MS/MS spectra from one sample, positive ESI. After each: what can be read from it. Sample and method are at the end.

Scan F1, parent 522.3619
strong (over 10%): 104.108 [C5H14NO+],184.075,522.362 [C26H53NO7P+ (precursor)]. weak (up to 10%): 86.098,105.111,125.001 [C2H6O4P+],185.078,258.113,339.293,504.350 [C26H51NO6P+ (H2O lost)].
What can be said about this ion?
Composition C26H53NO7P+; not identified further. Likely class: Glycerophospholipids. Confidence 1.00. Retention 7.2 min.

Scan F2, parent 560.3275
strong (over 10%): 89.060 [C4H9O2+],111.044 [C6H7O2+],125.059 [C7H9O2+],133.085,155.070 [C8H11O3+],177.112 [C8H17O4+],261.131 [C12H21O6+],305.158 [C14H25O7+],543.300 [C24H47O13+ (NH3 lost)],544.302.
Identity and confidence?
Ion C24H50NO13+, likely [M+NH4]+ of C24H46O13; structure open. Confidence 0.98. Retention 3.7 min.

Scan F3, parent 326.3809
strong (over 10%): 186.223 [C12H28N+],326.381 [C22H48N+ (precursor)]. weak (up to 10%): 184.206 [C12H26N+],187.226.
Which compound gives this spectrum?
[M]+ of C22H48N: Didecyl-dimethylammonium, CCCCCCCCCC[N+](C)(C)CCCCCCCCCC, or an isomer much like it. Likely class: Organonitrogen compounds. Confidence 0.96. Retention 7.9 min.
Possible structures for C22H48N [M]+ (probability): Didecyl-dimethylammonium, CCCCCCCCCC[N+](C)(C)CCCCCCCCCC, p=0.96 | none of these, p=0.04

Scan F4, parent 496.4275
strong (over 10%): 89.061,133.087,177.113,184.076,195.122 [C8H19O5+],283.175 [C12H27O7+],283.263,284.179,494.571.
What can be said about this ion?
Ion C26H58NO7+, likely [M+NH4]+ of C26H54O7; structure open. Likely class: Organooxygen compounds. Confidence 0.91. Retention 8.5 min.
Possible structures for C26H54O7 [M+NH4]+ (probability): 3,6,9,12,15,18-Hexaoxadotriacontan-1-ol, CCCCCCCCCCCCCCOCCOCCOCCOCCOCCOCCO, p=0.43 | CCCCCCCCCCCCC(C)OCCOCCOCCOCCOCCOCCO (in silico), p=0.07 | none of these, p=0.50

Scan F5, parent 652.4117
strong (over 10%): 89.060 [C4H9O2+],133.085,177.111 [C8H17O4+],635.384,652.410 [C28H62NO15+ (precursor)]. weak (up to 10%): 87.044 [C4H7O2+],131.070 [C6H11O3+],134.090,221.138 [C10H21O5+],636.391.
Identity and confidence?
Level 3: C28H58O15 | [M+NH4]+ | HO-PEG14-OH or isomer | OCCOCCOCCOCCOCCOCCOCCOCCOCCOCCOCCOCCOCCOCCO. Retention 4.0 min.

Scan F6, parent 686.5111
strong (over 10%): 184.075,255.234 [C16H31O2+],256.237,283.266 [C18H35O2+]. weak (up to 10%): 89.061,133.086,177.113,185.078,284.268,683.418.
Identity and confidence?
[M+H]+ of PC O-30:3, C38H72NO7P (rule-based lipid annotation). Retention 8.2 min.

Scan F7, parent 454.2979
strong (over 10%): 282.282,313.277 [C19H37O3+],314.281. weak (up to 10%): 95.087,98.985,124.016,155.011,239.242,283.283,315.286.
What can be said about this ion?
Composition C21H45NO7P+; not identified further. Likely class: Glycerophospholipids. Confidence 1.00. Retention 7.0 min.

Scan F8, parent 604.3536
strong (over 10%): 89.059 [C4H9O2+],111.044 [C6H7O2+],133.085,155.069 [C8H11O3+],177.112 [C8H17O4+],261.133 [C12H21O6+],305.159 [C14H25O7+],587.327 [C26H51O14+ (NH3 lost)],588.328,604.354 [C26H54NO14+ (precursor)].
Identity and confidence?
Ion C26H54NO14+, likely [M+NH4]+ of C26H50O14; structure open. Confidence 0.95. Retention 3.7 min.

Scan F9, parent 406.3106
strong (over 10%): 360.304 [C22H38N3O+ (CH2O2 lost)],361.308,406.311 [C23H40N3O3+ (precursor)]. weak (up to 10%): 93.072,114.067 [C4H8N3O+],126.066 [C5H8N3O+],150.068,152.083 [C7H10N3O+],349.235,388.299 [C23H38N3O2+ (H2O lost)].
Identity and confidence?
Ion C23H40N3O3+, likely [M+H]+ of C23H39N3O3; structure open. Confidence 0.92. Retention 7.7 min.

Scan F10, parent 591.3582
strong (over 10%): 89.060 [C4H9O2+],133.086,169.096,177.111 [C8H17O4+]. weak (up to 10%): 87.045 [C4H7O2+],129.102,131.071 [C6H11O3+],134.091,178.114,576.312.
Best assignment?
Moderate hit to HO-PEG13-OH, OCCOCCOCCOCCOCCOCCOCCOCCOCCOCCOCCOCCOCCO; C26H54O14 as [M+H]+. The formula is firmer than the structure. Retention 3.9 min.

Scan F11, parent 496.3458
strong (over 10%): 104.108 [C5H14NO+],184.075,496.345 [C24H51NO7P+ (precursor)]. weak (up to 10%): 86.098 [C5H12N+],125.001 [C2H6O4P+],185.078,258.113,313.278,478.335,479.338.
Which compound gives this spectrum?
Composition C24H51NO7P+; not identified further. Likely class: Glycerophospholipids. Confidence 0.99. Retention 7.0 min.

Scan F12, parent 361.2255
strong (over 10%): 111.009 [C5H3O3+],129.019 [C5H5O4+],139.004,185.082 [C9H13O4+]. weak (up to 10%): 130.023,147.030,157.015.
What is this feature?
C18H32O7, seen as [M+H]+. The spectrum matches Tributyl citrate, C(C(=O)OCCCC)C(O)(CC(=O)OCCCC)C(=O)OCCCC (MSI level 2). (Carboxylic acids and derivatives). Retention 7.5 min.

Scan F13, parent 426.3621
strong (over 10%): 85.030 [C4H5O2+],144.103 [C7H14NO2+],426.361 [C25H48NO4+ (precursor)]. weak (up to 10%): 109.102 [C8H13+],121.101,149.133 [C11H17+],247.246,265.253 [C18H33O+],367.288 [C22H39O4+ (C3H9N lost)],406.309.
Identity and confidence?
Composition C25H48NO4+; not identified further. Likely class: Fatty Acyls. Confidence 1.00. Retention 7.6 min.

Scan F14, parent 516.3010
strong (over 10%): 87.044 [C4H7O2+],89.060 [C4H9O2+],99.045 [C5H7O2+],111.044 [C6H7O2+],133.085,155.070 [C8H11O3+],175.097 [C8H15O4+],177.112 [C8H17O4+],305.159,499.275 [C22H43O12+ (NH3 lost)].
What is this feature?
Ion C22H46NO12+, likely [M+NH4]+ of C22H42O12; structure open. Confidence 0.91. Retention 3.6 min.
Possible structures for C22H42O12 [M+NH4]+ (probability): OCCOCCOCCOCCOC1COC2C(OCCOCCOCCOCCO)COC12, p=0.35 | O=C(CCCCC(=O)OCCOCCOCCOCCO)OCCOCCOCCOCCO, p=0.16 | none of these, p=0.49

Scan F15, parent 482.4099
strong (over 10%): 89.061,133.086,177.113,195.123 [C8H19O5+],283.177 [C12H27O7+]. weak (up to 10%): 239.149 [C10H23O6+],284.184,337.208,480.362,480.516.
Best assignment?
Ion C25H56NO7+, likely [M+NH4]+ of C25H52O7; structure open. Likely class: Organooxygen compounds. Confidence 0.98. Retention 8.1 min.
Possible structures for C25H52O7 [M+NH4]+ (probability): CCCCCCCCCCCCCOCCOCCOCCOCCOCCOCCO, p=0.50 | none of these, p=0.50

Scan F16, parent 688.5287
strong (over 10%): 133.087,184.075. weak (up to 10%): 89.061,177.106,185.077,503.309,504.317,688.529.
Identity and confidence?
ether phosphatidylcholine; PC O-30:2; C38H74NO7P; [M+H]+. Retention 7.7 min.

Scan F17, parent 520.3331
strong (over 10%): 89.060 [C4H9O2+ (piece *CCOCCO)],133.085,177.112 [C8H17O4+ (piece *CCOCCOCCOCCO)],503.305 [C22H47O12+ (NH3 lost)]. weak (up to 10%): 129.101,134.091,175.097 [C8H15O4+],221.138 [C10H21O5+ (piece *CCOCCOCCOCCOCCO)],371.232,504.309.
What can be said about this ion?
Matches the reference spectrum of undecaethylene glycol. Formula C22H46O12, ion [M+NH4]+, structure OCCOCCOCCOCCOCCOCCOCCOCCOCCOCCOCCO. Stereochemistry is not determined. Belongs to Organooxygen compounds. Retention 3.7 min.

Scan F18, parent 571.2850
strong (over 10%): 201.056 [C12H9O3+],286.146 [C17H20NO3+],287.149. weak (up to 10%): 135.045,202.059,288.152.
Which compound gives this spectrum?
Composition C34H39N2O6+; not identified further. Likely class: Benzodioxoles. Confidence 1.00. Retention 6.0 min.

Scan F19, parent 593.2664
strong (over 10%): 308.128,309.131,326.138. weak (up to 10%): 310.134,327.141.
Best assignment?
Composition C34H38N2NaO6+; not identified further. Confidence 0.96. Retention 6.0 min.

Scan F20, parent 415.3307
strong (over 10%): 112.088 [C5H10N3+],115.087 [C5H11N2O+],116.071 [C5H10NO2+],158.093 [C6H12N3O2+],216.135 [C9H18N3O3+],356.283 [C20H38NO4+ (CH5N3 lost)],357.288 [C18H37N4O3+ (C3H6O lost)],398.305 [C21H40N3O4+ (NH3 lost)],415.331 [C21H43N4O4+ (precursor)]. weak (up to 10%): 298.239 [C17H32NO3+].
What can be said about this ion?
Ion C21H43N4O4+, likely [M+H]+ of C21H42N4O4; structure open. Likely class: Carboxylic acids and derivatives. Confidence 0.97. Retention 5.8 min.

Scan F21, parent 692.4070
strong (over 10%): 87.044 [C4H7O2+],89.060 [C4H9O2+],99.044 [C5H7O2+],111.044 [C6H7O2+],133.086,155.070 [C8H11O3+],177.112 [C8H17O4+],675.379 [C30H59O16+ (NH3 lost)],676.384,692.406 [C30H62NO16+ (precursor)].
Best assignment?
Ion C30H62NO16+, likely [M+NH4]+ of C30H58O16; structure open. Confidence 0.92. Retention 3.9 min.
Possible structures for C30H58O16 [M+NH4]+ (probability): OCCOCCOCCOCCOCCOCCOC1COC2C(OCCOCCOCCOCCOCCOCCO)COC12 (in silico), p=0.08 | O=C(O)CCCCC(=O)OCCOCCOCCOCCOCCOCCOCCOCCOCCOCCOCCOCCO, p=0.04 | O=C(CCCCC(=O)OCCOCCOCCOCCOCCOCCO)OCCOCCOCCOCCOCCOCCO (in silico), p=0.03 | none of these, p=0.85

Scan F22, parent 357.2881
strong (over 10%): 112.087 [C5H10N3+],115.087 [C5H11N2O+],116.071 [C5H10NO2+],130.098 [C5H12N3O+],158.093 [C6H12N3O2+],175.120 [C6H15N4O2+],298.239 [C17H32NO3+ (CH5N3 lost)],340.261 [C18H34N3O3+ (NH3 lost)],357.288 [C18H37N4O3+ (precursor)]. weak (up to 10%): 70.066.
Which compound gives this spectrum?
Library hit: Arg-C12:0; C18H36N4O3; [M+H]+; CCCCCCCCCCCC(=O)NC(CCCN=C(N)N)C(=O)O. Branching and double-bond position are not determined by this spectrum. (Organic acids and derivatives > Carboxylic acids and derivatives). Retention 5.6 min.

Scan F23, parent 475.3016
strong (over 10%): 251.048,307.113 [C16H20O4P+],308.115,363.175 [C20H28O4P+],364.175. weak (up to 10%): 147.118 [C11H15+],252.051,337.277,419.233 [C24H36O4P+ (C4H8 lost)],420.247.
What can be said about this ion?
Ion C28H44O4P+, likely [M+H]+ of C28H43O4P; structure open. Likely class: Organic phosphoric acids and derivatives. Confidence 0.90. Retention 8.3 min.
Possible structures for C28H43O4P [M+H]+ (probability): bis(2,4-ditert-butylphenyl) hydrogen phosphate, CC(C)(C)c1ccc(OP(=O)(O)Oc2ccc(C(C)(C)C)cc2C(C)(C)C)c(C(C)(C)C)c1, p=0.30 | bis(2,6-ditert-butylphenyl) hydrogen phosphate, CC(C)(C)c1cccc(C(C)(C)C)c1OP(=O)(O)Oc1c(C(C)(C)C)cccc1C(C)(C)C, p=0.07 | CC(C)(C)CC(C)(C)c1ccc(OP(=O)(O)Oc2ccc(C(C)(C)CC(C)(C)C)cc2)cc1, p=0.04 | bis(3,5-ditert-butylphenyl) hydrogen phosphate, CC(C)(C)c1cc(OP(=O)(O)Oc2cc(C(C)(C)C)cc(C(C)(C)C)c2)cc(C(C)(C)C)c1, p=0.03 | none of these, p=0.56

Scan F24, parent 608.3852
strong (over 10%): 89.061 [C4H9O2+],133.085,177.112 [C8H17O4+],591.356 [C26H55O14+ (NH3 lost)],592.361,608.382 [C26H58NO14+ (precursor)]. weak (up to 10%): 134.089,175.098,221.138 [C10H21O5+],265.165 [C12H25O6+].
Which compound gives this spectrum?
Formula C26H54O14, ion [M+NH4]+. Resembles HO-PEG13-OH (OCCOCCOCCOCCOCCOCCOCCOCCOCCOCCOCCOCCOCCO) but not peak for peak; possibly an isomer. Retention 3.9 min.

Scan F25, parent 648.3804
strong (over 10%): 87.044 [C4H7O2+],89.060 [C4H9O2+],99.044 [C5H7O2+],111.044 [C6H7O2+],133.086,155.070 [C8H11O3+],177.112 [C8H17O4+],631.354 [C28H55O15+ (NH3 lost)],632.356,648.380 [C28H58NO15+ (precursor)].
Annotation?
Ion C28H58NO15+, likely [M+NH4]+ of C28H54O15; structure open. Confidence 0.94. Retention 3.8 min.
Possible structures for C28H54O15 [M+NH4]+ (probability): OCCOCCOCCOCCOCCOCCOC1COC2C(OCCOCCOCCOCCOCCO)COC12 (in silico), p=0.08 | O=C(O)CCCCC(=O)OCCOCCOCCOCCOCCOCCOCCOCCOCCOCCOCCO, p=0.05 | none of these, p=0.87

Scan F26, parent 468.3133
strong (over 10%): 104.107 [C5H14NO+],125.001 [C2H6O4P+],184.075,468.313 [C22H47NO7P+ (precursor)]. weak (up to 10%): 86.095,185.076,258.111 [C8H21NO6P+],285.248,450.298 [C22H45NO6P+ (H2O lost)].
What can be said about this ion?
Composition C22H47NO7P+; not identified further. Likely class: Glycerophospholipids. Confidence 1.00. Retention 6.4 min.

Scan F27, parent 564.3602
strong (over 10%): 89.060 [C4H9O2+],133.085,177.112 [C8H17O4+],547.333 [C24H51O13+ (NH3 lost)]. weak (up to 10%): 129.101,134.090,175.096 [C8H15O4+],221.138 [C10H21O5+],548.332 [C23H50NO13+ (CH4 lost)],564.360 [C24H54NO13+ (precursor)].
Identity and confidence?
C24H50O13, [M+NH4]+: dodecaethylene glycol or an isomer (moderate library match). OCCOCCOCCOCCOCCOCCOCCOCCOCCOCCOCCOCCO. Compound class: Organic oxygen compounds > Organooxygen compounds. Retention 3.8 min.

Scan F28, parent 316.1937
strong (over 10%): 112.077 [C6H10NO+],135.045 [C8H7O2+],316.194 [C19H26NO3+ (precursor)]. weak (up to 10%): 86.098,136.048,149.061,168.140,187.077 [C12H11O2+],194.156 [C12H20NO+],213.094.
What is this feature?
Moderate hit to piperettine, O=C(CCCCC=Cc1ccc2c(c1)OCO2)N1CCCCC1; C19H25NO3 as [M+H]+. The formula is firmer than the structure. Class: Benzodioxoles. Retention 6.7 min.

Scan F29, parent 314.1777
strong (over 10%): 103.055 [C8H7+],131.050 [C9H7O+],138.092 [C8H12NO+],141.072 [C11H9+],161.061 [C10H9O2+],169.066 [C12H9O+],227.073. weak (up to 10%): 132.053,135.045 [C8H7O2+],314.178 [C19H24NO3+ (precursor)].
Identity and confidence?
Composition C19H24NO3+; not identified further. Likely class: Benzodioxoles. Confidence 1.00. Retention 6.5 min.

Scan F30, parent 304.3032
strong (over 10%): 91.055 [C7H7+],212.239 [C14H30N+ (C7H8 lost)],304.302 [C21H38N+ (precursor)]. weak (up to 10%): 92.059,213.238.
What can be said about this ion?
[M]+ of C21H38N: Benzododecinium, CCCCCCCCCCCC[N+](C)(C)Cc1ccccc1, or an isomer much like it. Likely class: Benzene and substituted derivatives. Confidence 0.96. Retention 6.9 min.
Possible structures for C21H38N [M]+ (probability): Benzododecinium, CCCCCCCCCCCC[N+](C)(C)Cc1ccccc1, p=0.96 | none of these, p=0.04

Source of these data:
Source given for the study: food metagenome
Acquired on: maXis
Sample: extract: ethanol; method: C18 RP-UHPLC, positive polarity, Bruker maXis Impact
Project: GFOP - Food - Plate5 meat
